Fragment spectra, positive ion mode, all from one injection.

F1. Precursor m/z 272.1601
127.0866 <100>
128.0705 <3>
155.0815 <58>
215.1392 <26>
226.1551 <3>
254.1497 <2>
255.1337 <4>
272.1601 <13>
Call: Ion formula C12H22N3O4+; adduct and structure open. Class: Polypeptides. Possibly formed in the source. Elutes at 32 s.
Annotated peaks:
127.0866: C6H11N2O+
155.0815: C7H11N2O2+
215.1392: C10H19N2O3+ (loss of C2H3NO)
255.1337: C12H19N2O4+ (loss of NH3)
272.1601: precursor

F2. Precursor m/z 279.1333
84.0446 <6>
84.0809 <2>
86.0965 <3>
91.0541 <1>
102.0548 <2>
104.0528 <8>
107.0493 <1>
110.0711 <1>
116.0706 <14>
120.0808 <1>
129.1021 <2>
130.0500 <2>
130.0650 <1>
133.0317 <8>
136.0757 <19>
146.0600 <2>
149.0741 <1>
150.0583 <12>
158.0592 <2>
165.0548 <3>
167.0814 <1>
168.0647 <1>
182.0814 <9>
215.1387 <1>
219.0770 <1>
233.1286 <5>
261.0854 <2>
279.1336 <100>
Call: Likely formula C14H18N2O4 ([M+H]+, ion C14H19N2O4+). Class: Carboxylic acids and derivatives. Elutes at 34 s.
Annotated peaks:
84.0446: C4H6NO+
84.0809: C5H10N+
86.0965: C5H12N+
91.0541: C7H7+
102.0548: C4H8NO2+
107.0493: C7H7O+
116.0706: C5H10NO2+
129.1021: C6H13N2O+
130.0500: C5H8NO3+
136.0757: C8H10NO+
146.0600: C9H8NO+
158.0592: C10H8NO+
165.0548: C9H9O3+
167.0814: C8H11N2O2+
182.0814: C9H12NO3+ (loss of C5H7NO)
233.1286: C13H17N2O2+ (loss of CH2O2)
279.1336: precursor
Ranked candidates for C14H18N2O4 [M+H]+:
30% tyrosyl-proline, NC(Cc1ccc(O)cc1)C(=O)N1CCCC1C(=O)O
3% prolyltyrosine, O=C(O)C(Cc1ccc(O)cc1)NC(=O)C1CCCN1
67% not listed

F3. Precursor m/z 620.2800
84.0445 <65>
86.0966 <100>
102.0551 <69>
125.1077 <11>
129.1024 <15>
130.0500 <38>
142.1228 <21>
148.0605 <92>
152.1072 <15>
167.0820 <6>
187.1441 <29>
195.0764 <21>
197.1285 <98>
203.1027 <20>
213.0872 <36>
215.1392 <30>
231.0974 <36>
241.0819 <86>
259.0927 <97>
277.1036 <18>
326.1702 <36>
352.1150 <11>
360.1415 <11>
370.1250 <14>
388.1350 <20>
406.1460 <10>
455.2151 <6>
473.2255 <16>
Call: Likely formula C25H41N5O13 ([M+H]+, ion C25H42N5O13+). Elutes at 41 s.
Annotated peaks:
84.0445: C4H6NO+
86.0966: C5H12N+
102.0551: C4H8NO2+
125.1077: C7H13N2+
129.1024: C6H13N2O+
130.0500: C5H8NO3+
142.1228: C8H16NO+
148.0605: C5H10NO4+
152.1072: C9H14NO+
167.0820: C8H11N2O2+
187.1441: C9H19N2O2+
195.0764: C9H11N2O3+
197.1285: C10H17N2O2+
203.1027: C8H15N2O4+
213.0872: C9H13N2O4+
215.1392: C10H19N2O3+
231.0974: C9H15N2O5+
241.0819: C10H13N2O5+
259.0927: C10H15N2O6+
277.1036: C10H17N2O7+
326.1702: C15H24N3O5+
352.1150: C15H18N3O7+
370.1250: C15H20N3O8+
388.1350: C15H22N3O9+
406.1460: C15H24N3O10+
Ranked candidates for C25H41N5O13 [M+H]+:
9% CC(C)CC(N)C(=O)NC(C(=O)NC(CCC(=O)O)C(=O)NC(CCC(=O)O)C(=O)NC(CCC(=O)O)C(=O)O)C(C)O (in silico)
4% CCC(C)C(N)C(=O)NC(C(=O)NC(CCC(=O)O)C(=O)NC(CCC(=O)O)C(=O)NC(CCC(=O)O)C(=O)O)C(C)O (in silico)
87% not listed

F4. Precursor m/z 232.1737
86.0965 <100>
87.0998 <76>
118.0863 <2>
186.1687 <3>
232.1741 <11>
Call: No annotation. Elutes at 51 s.

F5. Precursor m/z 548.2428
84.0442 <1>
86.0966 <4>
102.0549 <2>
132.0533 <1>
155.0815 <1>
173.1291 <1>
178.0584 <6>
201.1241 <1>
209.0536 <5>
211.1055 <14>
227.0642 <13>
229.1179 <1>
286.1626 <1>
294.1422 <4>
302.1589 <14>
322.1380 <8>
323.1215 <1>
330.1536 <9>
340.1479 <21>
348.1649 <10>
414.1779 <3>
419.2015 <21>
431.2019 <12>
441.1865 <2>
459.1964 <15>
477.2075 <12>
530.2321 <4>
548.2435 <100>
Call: Likely formula C22H35N7O8 ([M+Na]+, ion C22H35N7NaO8+). Class: Polypeptides. Elutes at 52 s.
Annotated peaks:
84.0442: C4H6NO+
86.0966: C5H12N+
102.0549: C4H8NO2+
132.0533: C5H7N3Na+
155.0815: C7H11N2O2+
178.0584: C6H9N3NaO2+
209.0536: C7H10N2NaO4+
211.1055: C8H16N2NaO3+
227.0642: C7H12N2NaO5+
294.1422: C12H21N3NaO4+
414.1779: C20H24N5O5+
419.2015: C17H28N6NaO5+
431.2019: C18H28N6NaO5+
459.1964: C19H28N6NaO6+ (loss of C3H7NO2)
530.2321: C22H33N7NaO7+ (loss of H2O)
548.2435: precursor

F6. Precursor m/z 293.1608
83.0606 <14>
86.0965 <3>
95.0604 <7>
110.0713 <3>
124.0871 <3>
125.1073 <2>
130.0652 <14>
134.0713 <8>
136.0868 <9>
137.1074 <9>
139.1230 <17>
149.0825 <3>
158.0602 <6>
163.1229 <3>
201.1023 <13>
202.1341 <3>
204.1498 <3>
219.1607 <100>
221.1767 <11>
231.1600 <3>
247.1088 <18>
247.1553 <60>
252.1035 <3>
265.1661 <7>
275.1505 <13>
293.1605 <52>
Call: Ion formula C14H21N4O3+; adduct and structure open. Class: Carboxylic acids and derivatives. Elutes at 55 s.
Annotated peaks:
83.0606: C4H7N2+
95.0604: C5H7N2+
130.0652: C9H8N+
134.0713: C7H8N3+
136.0868: C7H10N3+
137.1074: C8H13N2+
139.1230: C8H15N2+
158.0602: C10H8NO+
201.1023: C12H13N2O+ (loss of C2H8N2O2)
219.1607: C12H19N4+ (loss of C2H2O3)
221.1767: C12H21N4+ (loss of C2O3)
247.1088: C13H15N2O3+ (loss of CH6N2)
247.1553: C13H19N4O+ (loss of CH2O2)
265.1661: C13H21N4O2+ (loss of CO)
275.1505: C14H19N4O2+ (loss of H2O)
293.1605: precursor
Ranked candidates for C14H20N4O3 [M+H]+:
10% CC(C)CC1NC=CN(C(Cc2cnc[nH]2)C(=O)O)C1=O (in silico)
90% not listed

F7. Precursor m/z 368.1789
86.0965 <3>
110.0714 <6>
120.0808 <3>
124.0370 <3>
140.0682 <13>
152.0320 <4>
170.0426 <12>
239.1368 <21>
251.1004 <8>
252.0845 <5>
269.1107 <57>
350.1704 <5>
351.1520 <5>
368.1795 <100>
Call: Likely formula C15H27N3O6 ([M+Na]+, ion C15H27N3NaO6+). Elutes at 57 s.
Annotated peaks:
86.0965: C5H12N+
110.0714: C5H8N3+
120.0808: C8H10N+
124.0370: C4H7NNaO2+
140.0682: C5H11NNaO2+
152.0320: C5H7NNaO3+
170.0426: C5H9NNaO4+
239.1368: C10H20N2NaO3+
251.1004: C10H16N2NaO4+
252.0845: C10H15NNaO5+
269.1107: C10H18N2NaO5+ (loss of C5H9NO)
351.1520: C15H24N2NaO6+ (loss of NH3)
368.1795: precursor

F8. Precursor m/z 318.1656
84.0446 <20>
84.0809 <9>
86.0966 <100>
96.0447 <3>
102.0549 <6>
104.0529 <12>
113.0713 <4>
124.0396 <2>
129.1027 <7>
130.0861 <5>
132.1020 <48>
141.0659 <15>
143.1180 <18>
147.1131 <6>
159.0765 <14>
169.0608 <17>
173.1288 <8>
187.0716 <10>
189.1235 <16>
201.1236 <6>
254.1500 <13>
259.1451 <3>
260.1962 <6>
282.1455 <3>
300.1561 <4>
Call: Likely formula C13H23N3O6 ([M+H]+, ion C13H24N3O6+). Elutes at 62 s.
Annotated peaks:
84.0446: C4H6NO+
84.0809: C5H10N+
86.0966: C5H12N+
102.0549: C4H8NO2+
129.1027: C6H13N2O+
130.0861: C6H12NO2+
132.1020: C6H14NO2+
141.0659: C6H9N2O2+
143.1180: C7H15N2O+
147.1131: C6H15N2O2+
159.0765: C6H11N2O3+
169.0608: C7H9N2O3+
173.1288: C8H17N2O2+
187.0716: C7H11N2O4+
189.1235: C8H17N2O3+
201.1236: C9H17N2O3+
254.1500: C12H20N3O3+ (loss of CH2O2 + H2O)
Ranked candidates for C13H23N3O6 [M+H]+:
16% Glu-Gly-Leu, CC(C)CC(NC(=O)CNC(=O)C(N)CCC(=O)O)C(=O)O
8% Glu-Gly-Ile, CCC(C)C(NC(=O)CNC(=O)C(N)CCC(=O)O)C(=O)O
76% not listed

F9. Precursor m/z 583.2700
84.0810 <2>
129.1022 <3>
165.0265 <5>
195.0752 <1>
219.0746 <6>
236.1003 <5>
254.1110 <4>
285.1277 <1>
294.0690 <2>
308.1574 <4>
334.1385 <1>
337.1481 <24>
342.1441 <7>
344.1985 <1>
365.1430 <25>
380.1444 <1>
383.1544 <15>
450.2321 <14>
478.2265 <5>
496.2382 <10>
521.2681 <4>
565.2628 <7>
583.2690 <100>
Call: Likely formula C23H40N6O10 ([M+Na]+, ion C23H40N6NaO10+). Class: Carboxylic acids and derivatives. Elutes at 72 s.
Annotated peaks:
84.0810: C5H10N+
129.1022: C6H13N2O+
165.0265: C5H6N2NaO3+
219.0746: C9H12N2NaO3+
236.1003: C9H15N3NaO3+
254.1110: C9H17N3NaO4+
342.1441: C18H23NaO5+•
383.1544: C14H24N4NaO7+
478.2265: C20H33N5NaO7+
521.2681: C22H38N6NaO7+ (loss of CH2O3)
583.2690: precursor
Ranked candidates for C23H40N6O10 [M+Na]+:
9% CCC(C)C(NC(=O)C(CCC(=O)O)NC(=O)C(CC(N)=O)NC(=O)C(N)C(C)C)C(=O)NC(CO)C(=O)O (in silico)
7% CC(C)CC(NC(=O)C(CCC(=O)O)NC(=O)C(CC(N)=O)NC(=O)C(N)C(C)C)C(=O)NC(CO)C(=O)O (in silico)
84% not listed

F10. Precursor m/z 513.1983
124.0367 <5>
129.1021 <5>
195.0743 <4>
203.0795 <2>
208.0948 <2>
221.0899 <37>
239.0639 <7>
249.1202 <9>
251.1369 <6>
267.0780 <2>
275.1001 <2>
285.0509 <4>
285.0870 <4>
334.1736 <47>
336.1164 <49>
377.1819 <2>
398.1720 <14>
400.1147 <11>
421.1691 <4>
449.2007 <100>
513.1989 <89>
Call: Likely formula C20H34N4O8S ([M+Na]+, ion C20H34N4NaO8S+). Elutes at 89 s.
Annotated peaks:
124.0367: C4H7NNaO2+
129.1021: C6H13N2O+
221.0899: C9H14N2NaO3+
251.1369: C11H20N2NaO3+
334.1736: C15H25N3NaO4+
336.1164: C13H19N3NaO6+
398.1720: C16H29N3NaO5S+
400.1147: C14H23N3NaO7S+
421.1691: C17H26N4NaO7+ (loss of C3H8OS)
449.2007: C19H30N4NaO7+ (loss of CH4OS)
513.1989: precursor

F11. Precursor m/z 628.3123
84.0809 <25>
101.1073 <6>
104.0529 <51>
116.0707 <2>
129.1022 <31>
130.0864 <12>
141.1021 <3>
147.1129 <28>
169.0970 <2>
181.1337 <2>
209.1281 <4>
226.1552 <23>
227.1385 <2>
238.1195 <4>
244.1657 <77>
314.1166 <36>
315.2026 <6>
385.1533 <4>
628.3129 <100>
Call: Likely formula C27H45N7O8S ([M+H]+, ion C27H46N7O8S+). Elutes at 90 s.
Annotated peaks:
84.0809: C5H10N+
101.1073: C5H13N2+
104.0529: C4H10NS+
129.1022: C6H13N2O+
130.0864: C6H12NO2+
141.1021: C7H13N2O+
147.1129: C6H15N2O2+
209.1281: C11H17N2O2+
226.1552: C11H20N3O2+
238.1195: C11H16N3O3+
244.1657: C11H22N3O3+
315.2026: C14H27N4O4+
385.1533: C16H25N4O5S+
628.3129: precursor
Ranked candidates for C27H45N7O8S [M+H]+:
20% CSCCC(NC(=O)C(C)NC(=O)C1CCC(=O)N1)C(=O)NC(C)C(=O)N1CCCC1C(=O)NC(CCCCN)C(=O)O (in silico)
80% not listed

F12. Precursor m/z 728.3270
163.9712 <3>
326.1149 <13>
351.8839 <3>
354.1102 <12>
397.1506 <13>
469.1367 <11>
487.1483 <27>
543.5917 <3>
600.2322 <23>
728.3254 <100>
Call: Likely formula C29H51N7O11S ([M+Na]+, ion C29H51N7NaO11S+). Another ion of the same compound would help confirm this. Elutes at 90 s.

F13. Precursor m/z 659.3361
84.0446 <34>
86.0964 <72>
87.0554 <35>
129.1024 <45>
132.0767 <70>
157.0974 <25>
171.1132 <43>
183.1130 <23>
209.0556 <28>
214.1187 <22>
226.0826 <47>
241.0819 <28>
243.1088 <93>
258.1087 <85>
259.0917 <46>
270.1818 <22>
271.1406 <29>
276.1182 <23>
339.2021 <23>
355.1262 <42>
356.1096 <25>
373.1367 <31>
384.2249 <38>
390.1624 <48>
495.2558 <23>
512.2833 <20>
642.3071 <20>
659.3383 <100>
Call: Likely formula C27H46N8O11 ([M+H]+, ion C27H47N8O11+). Elutes at 91 s.
Annotated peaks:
84.0446: C4H6NO+
86.0964: C5H12N+
87.0554: C3H7N2O+
129.1024: C6H13N2O+
132.0767: C4H10N3O2+
157.0974: C7H13N2O2+
171.1132: C8H15N2O2+
183.1130: C9H15N2O2+
209.0556: C9H9N2O4+
214.1187: C9H16N3O3+
226.0826: C9H12N3O4+
241.0819: C10H13N2O5+
243.1088: C9H15N4O4+
258.1087: C10H16N3O5+
259.0917: C10H15N2O6+
270.1818: C13H24N3O3+
276.1182: C10H18N3O6+
384.2249: C17H30N5O5+
390.1624: C14H24N5O8+
642.3071: C27H44N7O11+ (loss of NH3)
659.3383: precursor

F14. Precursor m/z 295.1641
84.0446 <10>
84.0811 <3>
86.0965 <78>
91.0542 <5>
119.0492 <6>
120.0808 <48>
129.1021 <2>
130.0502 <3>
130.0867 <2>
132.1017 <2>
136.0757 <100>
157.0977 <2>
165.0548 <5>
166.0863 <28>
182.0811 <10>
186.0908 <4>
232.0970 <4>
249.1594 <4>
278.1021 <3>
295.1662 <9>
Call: C15H22N2O4, [M+H]+: H-Tyr-Leu-OH or an isomer (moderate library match). CC(C)CC(NC(=O)C(N)Cc1ccc(O)cc1)C(=O)O. Elutes at 92 s.
Annotated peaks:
84.0446: C4H6NO+
84.0811: C5H10N+
86.0965: C5H12N+
91.0542: C7H7+
119.0492: C8H7O+
120.0808: C8H10N+
129.1021: C6H13N2O+
130.0867: C6H12NO2+
132.1017: C6H14NO2+
136.0757: C8H10NO+
166.0863: C9H12NO2+
249.1594: C14H21N2O2+ (loss of CH2O2)
295.1662: precursor

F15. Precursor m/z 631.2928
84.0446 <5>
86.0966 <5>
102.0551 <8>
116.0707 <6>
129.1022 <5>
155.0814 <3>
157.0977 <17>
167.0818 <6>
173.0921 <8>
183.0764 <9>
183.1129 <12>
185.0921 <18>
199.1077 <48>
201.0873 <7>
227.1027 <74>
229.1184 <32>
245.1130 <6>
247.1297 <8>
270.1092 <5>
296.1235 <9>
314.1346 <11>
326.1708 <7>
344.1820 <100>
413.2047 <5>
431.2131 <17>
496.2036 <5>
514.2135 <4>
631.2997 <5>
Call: Likely formula C26H42N6O12 ([M+H]+, ion C26H43N6O12+). Elutes at 94 s.
Annotated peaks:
84.0446: C4H6NO+
86.0966: C5H12N+
102.0551: C4H8NO2+
116.0707: C5H10NO2+
129.1022: C6H13N2O+
157.0977: C7H13N2O2+
167.0818: C8H11N2O2+
173.0921: C7H13N2O3+
183.0764: C8H11N2O3+
183.1129: C9H15N2O2+
185.0921: C8H13N2O3+
199.1077: C9H15N2O3+
201.0873: C8H13N2O4+
227.1027: C10H15N2O4+
229.1184: C10H17N2O4+
245.1130: C10H17N2O5+
270.1092: C11H16N3O5+
296.1235: C13H18N3O5+
314.1346: C13H20N3O6+
326.1708: C15H24N3O5+
344.1820: C15H26N3O6+
496.2036: C21H30N5O9+
514.2135: C21H32N5O10+
631.2997: precursor

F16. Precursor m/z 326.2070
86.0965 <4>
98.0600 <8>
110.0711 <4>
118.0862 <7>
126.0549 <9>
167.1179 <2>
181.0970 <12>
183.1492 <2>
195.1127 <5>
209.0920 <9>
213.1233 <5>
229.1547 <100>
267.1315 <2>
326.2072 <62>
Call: Likely formula C16H27N3O4 ([M+H]+, ion C16H28N3O4+). Class: Polypeptides. Elutes at 94 s.
Annotated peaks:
86.0965: C5H12N+
98.0600: C5H8NO+
118.0862: C5H12NO2+
126.0549: C6H8NO2+
181.0970: C9H13N2O2+
195.1127: C10H15N2O2+
209.0920: C10H13N2O3+
213.1233: C10H17N2O3+
229.1547: C11H21N2O3+ (loss of C5H7NO)
326.2072: precursor
Ranked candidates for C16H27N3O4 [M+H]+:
20% Pro-Pro-Ile, CCC(C)C(NC(=O)C1CCCN1C(=O)C1CCCN1)C(=O)O
8% Pro-Pro-Leu, CC(C)CC(NC(=O)C1CCCN1C(=O)C1CCCN1)C(=O)O
72% not listed

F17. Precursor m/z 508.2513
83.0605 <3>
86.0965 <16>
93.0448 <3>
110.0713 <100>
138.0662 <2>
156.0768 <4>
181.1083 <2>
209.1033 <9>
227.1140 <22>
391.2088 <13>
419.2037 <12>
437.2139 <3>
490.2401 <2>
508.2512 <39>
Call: Likely formula C22H33N7O7 ([M+H]+, ion C22H34N7O7+). Class: Polypeptides. Elutes at 98 s.
Annotated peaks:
86.0965: C5H12N+
110.0713: C5H8N3+
209.1033: C9H13N4O2+
227.1140: C9H15N4O3+
391.2088: C18H27N6O4+
419.2037: C19H27N6O5+ (loss of C3H7NO2)
508.2512: precursor
Ranked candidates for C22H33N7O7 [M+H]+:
21% CCC(C)C(NC(=O)CNC(=O)C1CCC(=O)N1)C(=O)NC(Cc1cnc[nH]1)C(=O)NC(C)C(=O)O (in silico)
79% not listed

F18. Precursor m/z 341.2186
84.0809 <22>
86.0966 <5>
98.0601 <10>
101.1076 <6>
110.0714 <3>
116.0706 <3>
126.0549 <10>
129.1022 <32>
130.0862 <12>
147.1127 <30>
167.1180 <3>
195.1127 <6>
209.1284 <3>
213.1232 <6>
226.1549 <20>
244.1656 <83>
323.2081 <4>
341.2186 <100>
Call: Ion formula C16H29N4O4+; adduct and structure open. Elutes at 99 s.
Annotated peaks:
84.0809: C5H10N+
86.0966: C5H12N+
98.0601: C5H8NO+
101.1076: C5H13N2+
110.0714: C5H8N3+
126.0549: C6H8NO2+
129.1022: C6H13N2O+
130.0862: C6H12NO2+
147.1127: C6H15N2O2+
195.1127: C10H15N2O2+
213.1232: C10H17N2O3+
226.1549: C11H20N3O2+
244.1656: C11H22N3O3+ (loss of C5H7NO)
323.2081: C16H27N4O3+ (loss of H2O)
341.2186: precursor

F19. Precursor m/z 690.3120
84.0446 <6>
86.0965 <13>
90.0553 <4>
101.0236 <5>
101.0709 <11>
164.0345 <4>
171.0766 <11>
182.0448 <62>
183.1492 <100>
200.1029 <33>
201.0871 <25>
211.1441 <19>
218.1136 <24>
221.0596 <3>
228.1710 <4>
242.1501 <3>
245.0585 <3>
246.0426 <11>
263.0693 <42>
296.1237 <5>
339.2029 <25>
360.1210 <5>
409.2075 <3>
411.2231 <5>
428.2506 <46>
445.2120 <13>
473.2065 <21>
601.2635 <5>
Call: Likely formula C28H47N7O11S ([M+H]+, ion C28H48N7O11S+). Elutes at 99 s.
Annotated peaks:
84.0446: C4H6NO+
86.0965: C5H12N+
90.0553: C3H8NO2+
101.0236: C4H5O3+
101.0709: C4H9N2O+
171.0766: C7H11N2O3+
183.1492: C10H19N2O+
200.1029: C8H14N3O3+
201.0871: C8H13N2O4+
211.1441: C11H19N2O2+
218.1136: C8H16N3O4+
296.1237: C13H18N3O5+
339.2029: C16H27N4O4+
601.2635: C25H41N6O9S+ (loss of C3H7NO2)

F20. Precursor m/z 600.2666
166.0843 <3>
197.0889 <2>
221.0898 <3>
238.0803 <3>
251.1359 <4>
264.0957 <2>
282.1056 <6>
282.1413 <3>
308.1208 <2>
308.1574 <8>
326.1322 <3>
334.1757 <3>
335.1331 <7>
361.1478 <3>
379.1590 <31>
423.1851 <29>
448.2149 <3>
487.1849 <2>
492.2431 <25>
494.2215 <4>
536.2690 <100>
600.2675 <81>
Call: Likely formula C24H43N5O9S ([M+Na]+, ion C24H43N5NaO9S+). Another ion of the same compound would help confirm this. Elutes at 104 s.
Annotated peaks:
492.2431: C21H35N5NaO7+
536.2690: C23H39N5NaO8+ (loss of CH4OS)
600.2675: precursor

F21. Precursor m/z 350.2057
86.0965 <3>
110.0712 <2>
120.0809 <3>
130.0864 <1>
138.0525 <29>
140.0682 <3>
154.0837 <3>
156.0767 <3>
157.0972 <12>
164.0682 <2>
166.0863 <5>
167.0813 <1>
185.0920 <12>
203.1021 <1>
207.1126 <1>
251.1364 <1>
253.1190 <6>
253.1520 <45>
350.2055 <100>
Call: Likely formula C16H29N3O4 ([M+Na]+, ion C16H29N3NaO4+). Elutes at 108 s.
Annotated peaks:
86.0965: C5H12N+
120.0809: C8H10N+
138.0525: C5H9NNaO2+
140.0682: C5H11NNaO2+
154.0837: C6H13NNaO2+
156.0767: C6H10N3O2+
157.0972: C7H13N2O2+
164.0682: C7H11NNaO2+
166.0863: C9H12NO2+
185.0920: C8H13N2O3+
253.1520: C11H22N2NaO3+ (loss of C5H7NO)
350.2055: precursor
Ranked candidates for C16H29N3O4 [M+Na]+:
22% Val-Leu-Pro, CC(C)CC(NC(=O)C(N)C(C)C)C(=O)N1CCCC1C(=O)O
14% Val-Ile-Pro, CCC(C)C(NC(=O)C(N)C(C)C)C(=O)N1CCCC1C(=O)O
64% not listed

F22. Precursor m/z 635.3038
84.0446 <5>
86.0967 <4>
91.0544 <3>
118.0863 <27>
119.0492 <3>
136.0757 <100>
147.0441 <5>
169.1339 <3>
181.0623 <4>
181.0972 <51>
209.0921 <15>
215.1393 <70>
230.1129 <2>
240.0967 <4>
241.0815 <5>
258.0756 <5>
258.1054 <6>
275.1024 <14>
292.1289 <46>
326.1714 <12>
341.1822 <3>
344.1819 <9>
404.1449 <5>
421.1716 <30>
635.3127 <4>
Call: Likely formula C29H42N6O10 ([M+H]+, ion C29H43N6O10+). Class: Carboxylic acids and derivatives. Elutes at 110 s.
Annotated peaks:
84.0446: C4H6NO+
86.0967: C5H12N+
118.0863: C5H12NO2+
136.0757: C8H10NO+
147.0441: C9H7O2+
181.0972: C9H13N2O2+
209.0921: C10H13N2O3+
215.1393: C10H19N2O3+
241.0815: C10H13N2O5+
258.0756: C14H12NO4+
275.1024: C14H15N2O4+
292.1289: C14H18N3O4+
326.1714: C15H24N3O5+
344.1819: C15H26N3O6+
404.1449: C19H22N3O7+
421.1716: C19H25N4O7+
Ranked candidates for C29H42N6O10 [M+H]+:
23% CC(C)C(NC(=O)C1CCCN1C(=O)C(CCC(=O)O)NC(=O)C(CCC(N)=O)NC(=O)C(N)Cc1ccc(O)cc1)C(=O)O (in silico)
77% not listed

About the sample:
Acquired on: Q Exactive
Run type: medium control
Medium: LB
Data set: Pseud Bac timecourse
